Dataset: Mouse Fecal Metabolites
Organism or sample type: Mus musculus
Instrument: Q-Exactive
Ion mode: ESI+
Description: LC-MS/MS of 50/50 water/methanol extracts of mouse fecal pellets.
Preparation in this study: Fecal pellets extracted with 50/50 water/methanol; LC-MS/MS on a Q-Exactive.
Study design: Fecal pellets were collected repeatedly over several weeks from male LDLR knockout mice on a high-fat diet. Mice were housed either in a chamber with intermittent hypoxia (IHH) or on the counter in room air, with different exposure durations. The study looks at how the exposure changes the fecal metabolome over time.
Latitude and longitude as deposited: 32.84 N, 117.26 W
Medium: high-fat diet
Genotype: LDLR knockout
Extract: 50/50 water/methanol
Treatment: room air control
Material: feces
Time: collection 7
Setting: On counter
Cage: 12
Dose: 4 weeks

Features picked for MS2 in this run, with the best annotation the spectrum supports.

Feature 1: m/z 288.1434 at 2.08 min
177.091 1000 C11H13O2+ (loss of C2H9NO4) / 149.096 870 C10H13O+ (loss of C3H9NO5) / 213.112 436 C11H17O4+ (loss of C2H5NO2) / 86.096 294 C5H12N+ / 70.065 192 C4H8N+
93.070 188 C7H9+ (loss of C6H13NO6) / 121.101 168 C9H13+ (loss of C4H9NO6) / 270.133 164 C13H20NO5+ (loss of H2O) / 120.081 160 C8H10N+ (loss of C5H12O6) / 72.081 157 C4H10N+
139.076 155 C8H11O2+ (loss of C5H11NO4) / 252.123 150 C13H18NO4+ (loss of 2 H2O) / 224.168 144 / 195.102 143 C11H15O3+ (loss of C2H7NO3)
Identity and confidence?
Ion formula probably C13H22NO6+. Estimated probability 0.74.

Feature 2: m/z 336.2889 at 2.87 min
336.289 1000 C21H38NO2+ precursor / 91.054 383 C7H7+ / 164.071 246 / 182.081 236 / 244.227 160 C14H30NO2+ (loss of C7H8)
126.022 120 / 58.066 108 C3H8N+ / 228.232 65 C14H30NO+ (loss of C7H8O) / 147.119 59 / 193.123 59 C12H17O2+ (loss of C9H21N)
86.096 54 C5H12N+ / 81.071 52 C6H9+ / 166.089 51 / 124.076 49 C7H10NO+
Identity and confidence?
Ion formula C21H38NO2+; adduct and structure open. Estimated probability 0.92.

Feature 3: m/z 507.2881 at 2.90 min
507.288 1000 C27H43N2O5S+ precursor / 382.274 427 C25H36NO2+ (loss of C2H7NO3S) / 383.276 135 / 86.096 118 C5H12N+ / 364.264 107 C25H34NO+ (loss of C2H9NO4S)
70.065 86 C4H8N+ / 126.022 80 C2H8NO3S+ / 84.081 79 C5H10N+ / 120.081 73 C8H10N+ / 489.281 68 C27H41N2O4S+ (loss of H2O)
72.081 63 C4H10N+ / 215.146 36 C12H23OS+ / 150.129 33 / 197.135 32 C12H21S+
Identity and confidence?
Ion formula C27H43N2O5S+; adduct and structure open. Another ion of the same compound would help confirm this. Estimated probability 0.94.

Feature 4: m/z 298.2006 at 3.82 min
149.133 1000 C11H17+ (loss of C5H11NO4) / 205.159 553 C14H21O+ (loss of C2H7NO3) / 147.117 451 C11H15+ (loss of C5H13NO4) / 57.034 404 C3H5O+ / 223.169 362 C14H23O2+ (loss of C2H5NO2)
107.086 353 C8H11+ (loss of C8H17NO4) / 93.070 266 C7H9+ / 187.148 232 C14H19+ (loss of C2H9NO4) / 95.087 226 C7H11+ / 298.200 223 C16H28NO4+ precursor
121.101 209 C9H13+ (loss of C7H15NO4) / 76.039 193 C2H6NO2+ / 177.166 171 / 150.136 164
Identity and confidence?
Ion formula C16H28NO4+; adduct and structure open. Estimated probability 1.00.

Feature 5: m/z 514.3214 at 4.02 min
124.043 1000 C3H10NO2S+ / 162.112 609 C7H16NO3+ / 337.252 545 C24H33O+ (loss of C3H15NO5S) / 460.290 329 C27H42NO3S+ (loss of 3 H2O) / 319.247 320
209.133 273 C16H17+ / 227.144 223 C16H19O+ / 462.268 200 C26H40NO4S+ (loss of CH8O2) / 131.071 194 C6H11O3+ / 478.304 194
149.096 187 C10H13O+ / 213.167 178 C13H25S+ / 159.119 159 / 59.050 153 C3H7O+
Annotation?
Ion formula probably C27H48NO6S+. Estimated probability 0.66.
Chance of each structure for C27H47NO6S [M+H]+: CC(CCC(=O)NCCS(C)(=O)=O)C1CCC2C3C(O)C(O)C4CC(O)CCC4(C)C3CCC12C (in silico) 0.12 | something else 0.88
